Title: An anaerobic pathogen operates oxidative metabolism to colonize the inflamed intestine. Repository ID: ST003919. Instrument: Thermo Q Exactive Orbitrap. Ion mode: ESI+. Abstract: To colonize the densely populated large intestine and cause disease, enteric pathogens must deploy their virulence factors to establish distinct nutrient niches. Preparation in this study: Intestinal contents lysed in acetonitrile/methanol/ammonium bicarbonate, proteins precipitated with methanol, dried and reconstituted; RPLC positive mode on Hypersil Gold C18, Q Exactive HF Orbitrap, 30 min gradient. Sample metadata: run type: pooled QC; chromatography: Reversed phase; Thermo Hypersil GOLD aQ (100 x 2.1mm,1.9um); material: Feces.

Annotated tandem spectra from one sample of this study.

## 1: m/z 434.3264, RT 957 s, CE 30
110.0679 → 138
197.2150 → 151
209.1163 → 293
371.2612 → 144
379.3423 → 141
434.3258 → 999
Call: No annotation.

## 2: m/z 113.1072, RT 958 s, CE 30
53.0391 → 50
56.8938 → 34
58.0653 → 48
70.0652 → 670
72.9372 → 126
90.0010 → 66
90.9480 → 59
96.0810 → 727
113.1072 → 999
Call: Ion formula C6H13N2+; adduct and structure open. (p = 1.00).
Fragment ions: m/z 53.0391 C4H5+ (loss of C2H8N2) | m/z 58.0653 C3H8N+ (loss of C3H5N) | m/z 70.0652 C4H8N+ (loss of C2H5N) | m/z 96.0810 C6H10N+ (loss of NH3) | m/z 113.1072 C6H13N2+ (precursor)

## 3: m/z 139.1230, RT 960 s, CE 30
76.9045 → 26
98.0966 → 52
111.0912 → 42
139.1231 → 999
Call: Ion formula C8H15N2+; adduct and structure open. (p = 0.98).
Fragment ions: m/z 98.0966 C6H12N+ (loss of C2H3N) | m/z 111.0912 C6H11N2+ (loss of C2H4) | m/z 139.1231 C8H15N2+ (precursor)

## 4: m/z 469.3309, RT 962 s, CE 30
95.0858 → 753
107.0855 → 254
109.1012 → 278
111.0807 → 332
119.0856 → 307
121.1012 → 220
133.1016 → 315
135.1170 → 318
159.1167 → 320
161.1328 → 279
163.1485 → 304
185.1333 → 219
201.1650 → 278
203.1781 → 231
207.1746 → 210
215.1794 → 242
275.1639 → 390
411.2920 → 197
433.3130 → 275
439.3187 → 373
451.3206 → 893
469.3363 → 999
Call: Unknown.

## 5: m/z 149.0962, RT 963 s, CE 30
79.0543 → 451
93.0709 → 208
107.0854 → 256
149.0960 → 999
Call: Ion formula C10H13O+; adduct and structure open. (p = 0.98).
Structure candidates for C10H12O [M+H]+, most likely first: 4'-Ethylacetophenone, CCc1ccc(C(C)=O)cc1: 0.27 | 3,4,4a,8a-tetrahydro-1H-naphthalen-2-one, O=C1CCC2C=CC=CC2C1: 0.12 | 5-methylnona-1,4,6,8-tetraen-3-one, C=CC=CC(C)=CC(=O)C=C: 0.12 | 3-ethylacetophenone, CCc1cccc(C(C)=O)c1: 0.05 | other: 0.44
Fragment ions: m/z 79.0543 C6H7+ (loss of C4H6O) | m/z 93.0709 C7H9+ (loss of C3H4O) | m/z 107.0854 C8H11+ (loss of C2H2O) | m/z 149.0960 C10H13O+ (precursor)

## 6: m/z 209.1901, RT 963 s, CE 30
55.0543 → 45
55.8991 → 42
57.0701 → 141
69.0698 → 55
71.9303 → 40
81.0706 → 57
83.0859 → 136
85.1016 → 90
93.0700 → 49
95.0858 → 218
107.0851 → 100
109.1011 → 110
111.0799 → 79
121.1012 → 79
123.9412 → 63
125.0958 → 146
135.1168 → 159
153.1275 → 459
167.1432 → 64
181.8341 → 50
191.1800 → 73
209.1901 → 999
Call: Ion formula C14H25O+; adduct and structure open. (p = 1.00).
Fragment ions: m/z 55.0543 C4H7+ (loss of C10H18O) | m/z 57.0701 C4H9+ (loss of C10H16O) | m/z 69.0698 C5H9+ (loss of C9H16O) | m/z 81.0706 C6H9+ (loss of C8H16O) | m/z 83.0859 C6H11+ (loss of C8H14O) | m/z 85.1016 C6H13+ (loss of C8H12O) | m/z 93.0700 C7H9+ (loss of C7H16O) | m/z 95.0858 C7H11+ (loss of C7H14O) | m/z 107.0851 C8H11+ (loss of C6H14O) | m/z 109.1011 C8H13+ (loss of C6H12O) | m/z 111.0799 C7H11O+ (loss of C7H14) | m/z 121.1012 C9H13+ (loss of C5H12O) | m/z 125.0958 C8H13O+ (loss of C6H12) | m/z 135.1168 C10H15+ (loss of C4H10O) | m/z 153.1275 C10H17O+ (loss of C4H8) | m/z 167.1432 C11H19O+ (loss of C3H6) | m/z 191.1800 C14H23+ (loss of H2O) | m/z 209.1901 C14H25O+ (precursor)

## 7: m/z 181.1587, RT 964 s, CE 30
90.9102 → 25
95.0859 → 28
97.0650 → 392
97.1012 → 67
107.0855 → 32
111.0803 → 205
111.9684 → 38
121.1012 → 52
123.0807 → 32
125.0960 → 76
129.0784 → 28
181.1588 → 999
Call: Likely formula C12H20O ([M+H]+, ion C12H21O+). (p = 0.89).
Fragment ions: m/z 95.0859 C7H11+ (loss of C5H10O) | m/z 97.0650 C6H9O+ (loss of C6H12) | m/z 97.1012 C7H13+ (loss of C5H8O) | m/z 107.0855 C8H11+ (loss of C4H10O) | m/z 111.0803 C7H11O+ (loss of C5H10) | m/z 121.1012 C9H13+ (loss of C3H8O) | m/z 123.0807 C8H11O+ (loss of C4H10) | m/z 125.0960 C8H13O+ (loss of C4H8) | m/z 181.1588 C12H21O+ (precursor)

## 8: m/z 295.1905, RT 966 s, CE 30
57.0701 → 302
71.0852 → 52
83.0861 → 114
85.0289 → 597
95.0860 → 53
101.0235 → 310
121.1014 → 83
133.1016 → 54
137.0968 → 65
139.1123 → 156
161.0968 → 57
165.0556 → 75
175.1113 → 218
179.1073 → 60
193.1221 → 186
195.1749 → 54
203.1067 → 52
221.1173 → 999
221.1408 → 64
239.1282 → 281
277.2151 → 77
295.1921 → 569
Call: Likely formula C17H26O4 ([M+H]+, ion C17H27O4+). (p = 0.87).
Fragment ions: m/z 57.0701 C4H9+ | m/z 71.0852 C5H11+ | m/z 83.0861 C6H11+ | m/z 85.0289 C4H5O2+ | m/z 95.0860 C7H11+ | m/z 101.0235 C4H5O3+ (loss of C13H22O) | m/z 121.1014 C9H13+ (loss of C8H14O4) | m/z 133.1016 C10H13+ (loss of C7H14O4) | m/z 137.0968 C9H13O+ (loss of C8H14O3) | m/z 139.1123 C9H15O+ (loss of C8H12O3) | m/z 161.0968 C11H13O+ (loss of C6H14O3) | m/z 165.0556 C9H9O3+ (loss of C8H18O) | m/z 175.1113 C12H15O+ (loss of C5H12O3) | m/z 179.1073 C11H15O2+ (loss of C6H12O2) | m/z 193.1221 C12H17O2+ (loss of C5H10O2) | m/z 195.1749 C13H23O+ (loss of C4H4O3) | m/z 221.1173 C13H17O3+ (loss of C4H10O) | m/z 239.1282 C13H19O4+ (loss of C4H8) | m/z 295.1921 C17H27O4+ (precursor)

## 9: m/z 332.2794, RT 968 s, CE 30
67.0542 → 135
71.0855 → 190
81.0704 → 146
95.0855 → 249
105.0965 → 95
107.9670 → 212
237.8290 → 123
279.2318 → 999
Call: Best ion formula, uncertain: C18H38NO4+. (p = 0.82).
Fragment ions: m/z 67.0542 C5H7+ | m/z 71.0855 C5H11+ | m/z 81.0704 C6H9+ | m/z 95.0855 C7H11+ | m/z 279.2318 C18H31O2+ (loss of 2 H2O + NH3)

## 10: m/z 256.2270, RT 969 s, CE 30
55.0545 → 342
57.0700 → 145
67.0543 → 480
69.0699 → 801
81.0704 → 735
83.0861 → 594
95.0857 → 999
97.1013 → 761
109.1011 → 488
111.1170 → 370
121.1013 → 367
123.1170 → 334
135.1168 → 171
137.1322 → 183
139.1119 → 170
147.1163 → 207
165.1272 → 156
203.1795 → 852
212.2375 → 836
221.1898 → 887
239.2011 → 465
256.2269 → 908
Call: Ion formula C15H30NO2+; adduct and structure open. (p = 0.99).
Fragment ions: m/z 55.0545 C4H7+ | m/z 57.0700 C4H9+ (loss of C11H21NO2) | m/z 67.0543 C5H7+ (loss of C10H23NO2) | m/z 69.0699 C5H9+ (loss of C10H21NO2) | m/z 81.0704 C6H9+ (loss of C9H21NO2) | m/z 83.0861 C6H11+ (loss of C9H19NO2) | m/z 95.0857 C7H11+ (loss of C8H19NO2) | m/z 97.1013 C7H13+ (loss of C8H17NO2) | m/z 109.1011 C8H13+ (loss of C7H17NO2) | m/z 111.1170 C8H15+ (loss of C7H15NO2) | m/z 121.1013 C9H13+ (loss of C6H17NO2) | m/z 123.1170 C9H15+ (loss of C6H15NO2) | m/z 135.1168 C10H15+ (loss of C5H15NO2) | m/z 137.1322 C10H17+ (loss of C5H13NO2) | m/z 139.1119 C9H15O+ (loss of C6H15NO) | m/z 203.1795 C15H23+ (loss of 2 H2O + NH3) | m/z 212.2375 C14H30N+ (loss of CO2) | m/z 221.1898 C15H25O+ (loss of H2O + NH3) | m/z 239.2011 C15H27O2+ (loss of NH3) | m/z 256.2269 C15H30NO2+ (precursor)

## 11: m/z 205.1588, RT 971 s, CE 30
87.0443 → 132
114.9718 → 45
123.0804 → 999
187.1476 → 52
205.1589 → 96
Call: Ion formula C14H21O+; adduct and structure open. (p = 0.95).
Fragment ions: m/z 123.0804 C8H11O+ (loss of C6H10) | m/z 187.1476 C14H19+ (loss of H2O) | m/z 205.1589 C14H21O+ (precursor)

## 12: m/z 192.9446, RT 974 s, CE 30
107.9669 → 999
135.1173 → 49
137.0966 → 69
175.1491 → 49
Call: Unassigned.

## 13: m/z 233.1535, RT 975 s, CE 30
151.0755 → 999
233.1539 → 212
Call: Ion formula C15H21O2+; adduct and structure open. (p = 1.00).
Fragment ions: m/z 151.0755 C9H11O2+ (loss of C6H10) | m/z 233.1539 C15H21O2+ (precursor)

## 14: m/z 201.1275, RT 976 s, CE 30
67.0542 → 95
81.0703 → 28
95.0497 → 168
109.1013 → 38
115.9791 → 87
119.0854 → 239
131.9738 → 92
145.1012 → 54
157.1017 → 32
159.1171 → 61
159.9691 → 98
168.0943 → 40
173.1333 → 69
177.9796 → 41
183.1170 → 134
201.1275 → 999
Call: Ion formula C14H17O+; adduct and structure open. (p = 0.97).
Fragment ions: m/z 67.0542 C5H7+ (loss of C9H10O) | m/z 81.0703 C6H9+ (loss of C8H8O) | m/z 95.0497 C6H7O+ (loss of C8H10) | m/z 109.1013 C8H13+ (loss of C6H4O) | m/z 119.0854 C9H11+ (loss of C5H6O) | m/z 145.1012 C11H13+ (loss of C3H4O) | m/z 157.1017 C12H13+ (loss of C2H4O) | m/z 159.1171 C12H15+ (loss of C2H2O) | m/z 168.0943 C13H12+• | m/z 173.1333 C13H17+ (loss of CO) | m/z 183.1170 C14H15+ (loss of H2O) | m/z 201.1275 C14H17O+ (precursor)

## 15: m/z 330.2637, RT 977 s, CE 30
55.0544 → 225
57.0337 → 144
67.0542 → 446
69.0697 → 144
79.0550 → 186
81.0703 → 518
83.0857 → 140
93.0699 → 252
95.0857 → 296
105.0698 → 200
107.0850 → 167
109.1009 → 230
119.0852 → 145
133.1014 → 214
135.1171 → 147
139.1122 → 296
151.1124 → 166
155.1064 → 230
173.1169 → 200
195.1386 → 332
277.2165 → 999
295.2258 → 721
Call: Likely formula C18H32O4 ([M+NH4]+, ion C18H36NO4+). (p = 0.96).
Fragment ions: m/z 55.0544 C4H7+ | m/z 57.0337 C3H5O+ | m/z 67.0542 C5H7+ | m/z 69.0697 C5H9+ | m/z 79.0550 C6H7+ | m/z 81.0703 C6H9+ | m/z 83.0857 C6H11+ | m/z 93.0699 C7H9+ | m/z 95.0857 C7H11+ | m/z 105.0698 C8H9+ | m/z 107.0850 C8H11+ | m/z 109.1009 C8H13+ | m/z 119.0852 C9H11+ | m/z 133.1014 C10H13+ (loss of C8H23NO4) | m/z 135.1171 C10H15+ (loss of C8H21NO4) | m/z 139.1122 C9H15O+ (loss of C9H21NO3) | m/z 151.1124 C10H15O+ (loss of C8H21NO3) | m/z 155.1064 C9H15O2+ (loss of C9H21NO2) | m/z 173.1169 C9H17O3+ (loss of C9H19NO) | m/z 277.2165 C18H29O2+ (loss of 2 H2O + NH3)

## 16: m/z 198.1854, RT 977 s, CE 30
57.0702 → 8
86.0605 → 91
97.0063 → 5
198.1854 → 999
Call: Ion formula C12H24NO+; adduct and structure open. (p = 0.98).
Fragment ions: m/z 57.0702 C4H9+ (loss of C8H15NO) | m/z 86.0605 C4H8NO+ (loss of C8H16) | m/z 198.1854 C12H24NO+ (precursor)

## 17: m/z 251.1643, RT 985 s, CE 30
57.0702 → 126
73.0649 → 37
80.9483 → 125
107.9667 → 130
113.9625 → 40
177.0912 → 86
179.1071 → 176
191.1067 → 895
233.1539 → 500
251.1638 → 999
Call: Likely formula C15H22O3 ([M+H]+, ion C15H23O3+). (p = 0.94).
Fragment ions: m/z 57.0702 C4H9+ (loss of C11H14O3) | m/z 73.0649 C4H9O+ (loss of C11H14O2) | m/z 177.0912 C11H13O2+ (loss of C4H10O) | m/z 179.1071 C11H15O2+ (loss of C4H8O) | m/z 191.1067 C12H15O2+ (loss of C3H8O) | m/z 233.1539 C15H21O2+ (loss of H2O) | m/z 251.1638 C15H23O3+ (precursor)

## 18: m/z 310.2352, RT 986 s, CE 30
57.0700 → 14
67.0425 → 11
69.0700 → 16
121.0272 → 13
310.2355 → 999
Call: Lauryl diethanolamide, CCCCCCCCCCCC(=O)N(CCO)CCO or a close isomer (C16H33NO3, [M+Na]+). Class: Fatty Acyls. Another ion of the same compound would help confirm this. (p = 0.92).
Fragment ions: m/z 57.0700 C4H9+ | m/z 69.0700 C5H9+ | m/z 310.2355 C16H33NNaO3+ (precursor)

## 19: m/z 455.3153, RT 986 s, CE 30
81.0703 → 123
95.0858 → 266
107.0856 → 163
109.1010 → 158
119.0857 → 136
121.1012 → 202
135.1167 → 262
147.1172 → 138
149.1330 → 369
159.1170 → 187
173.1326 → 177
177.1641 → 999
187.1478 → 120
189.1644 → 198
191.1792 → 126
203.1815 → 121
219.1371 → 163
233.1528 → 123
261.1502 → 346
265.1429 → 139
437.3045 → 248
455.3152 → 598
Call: Ion formula C29H43O4+; adduct and structure open. (p = 1.00).
Fragment ions: m/z 81.0703 C6H9+ | m/z 95.0858 C7H11+ | m/z 107.0856 C8H11+ | m/z 109.1010 C8H13+ | m/z 119.0857 C9H11+ | m/z 121.1012 C9H13+ | m/z 135.1167 C10H15+ | m/z 147.1172 C11H15+ | m/z 149.1330 C11H17+ | m/z 159.1170 C12H15+ | m/z 173.1326 C13H17+ | m/z 177.1641 C13H21+ | m/z 187.1478 C14H19+ | m/z 189.1644 C14H21+ | m/z 191.1792 C14H23+ | m/z 265.1429 C15H21O4+ (loss of C14H22) | m/z 437.3045 C29H41O3+ (loss of H2O) | m/z 455.3152 C29H43O4+ (precursor)

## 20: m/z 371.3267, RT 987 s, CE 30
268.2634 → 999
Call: Ion formula C21H43N2O3+; adduct and structure open. Class: Carboxylic acids and derivatives. (p = 1.00).
Fragment ions: m/z 268.2634 C17H34NO+ (loss of C4H9NO2)

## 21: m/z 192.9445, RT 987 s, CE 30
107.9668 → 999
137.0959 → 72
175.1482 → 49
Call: Unknown.

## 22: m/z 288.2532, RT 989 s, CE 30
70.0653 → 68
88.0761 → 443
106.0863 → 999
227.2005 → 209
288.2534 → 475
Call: C16H33NO3, seen as [M+H]+. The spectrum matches Lauryl diethanolamide, C(O)CN(CCO)C(=O)CCCCCCCCCCC (MSI level 2). Branching and double-bond position are not determined by this spectrum.
Fragment ions: m/z 70.0653 C4H8N+ | m/z 88.0761 C4H10NO+ | m/z 106.0863 C4H12NO2+ (loss of C12H22O) | m/z 227.2005 C14H27O2+ (loss of C2H7NO) | m/z 288.2534 C16H34NO3+ (precursor)

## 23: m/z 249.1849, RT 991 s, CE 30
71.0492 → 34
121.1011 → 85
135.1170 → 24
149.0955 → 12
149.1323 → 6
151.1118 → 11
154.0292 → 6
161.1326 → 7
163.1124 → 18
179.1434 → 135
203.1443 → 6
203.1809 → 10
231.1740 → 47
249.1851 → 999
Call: Ion formula C16H25O2+; adduct and structure open. (p = 0.99).
Fragment ions: m/z 71.0492 C4H7O+ (loss of C12H18O) | m/z 121.1011 C9H13+ (loss of C7H12O2) | m/z 135.1170 C10H15+ (loss of C6H10O2) | m/z 149.0955 C10H13O+ (loss of C6H12O) | m/z 149.1323 C11H17+ (loss of C5H8O2) | m/z 151.1118 C10H15O+ (loss of C6H10O) | m/z 161.1326 C12H17+ (loss of C4H8O2) | m/z 163.1124 C11H15O+ (loss of C5H10O) | m/z 179.1434 C12H19O+ (loss of C4H6O) | m/z 231.1740 C16H23O+ (loss of H2O) | m/z 249.1851 C16H25O2+ (precursor)

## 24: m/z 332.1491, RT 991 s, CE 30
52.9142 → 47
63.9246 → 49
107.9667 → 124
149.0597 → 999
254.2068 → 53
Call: Ion formula C18H22NO5+; adduct and structure open. (p = 0.92).
Fragment ions: m/z 149.0597 C9H9O2+ (loss of C9H13NO3)

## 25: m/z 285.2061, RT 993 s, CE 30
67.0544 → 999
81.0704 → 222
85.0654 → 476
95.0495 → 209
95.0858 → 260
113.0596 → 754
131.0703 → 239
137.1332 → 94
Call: Ion formula C16H29O4+; adduct and structure open. (p = 1.00).
Fragment ions: m/z 67.0544 C5H7+ | m/z 81.0704 C6H9+ | m/z 85.0654 C5H9O+ | m/z 95.0495 C6H7O+ (loss of C10H22O3) | m/z 95.0858 C7H11+ (loss of C9H18O4) | m/z 113.0596 C6H9O2+ (loss of C10H20O2) | m/z 131.0703 C6H11O3+ (loss of C10H18O) | m/z 137.1332 C10H17+ (loss of C6H12O4)
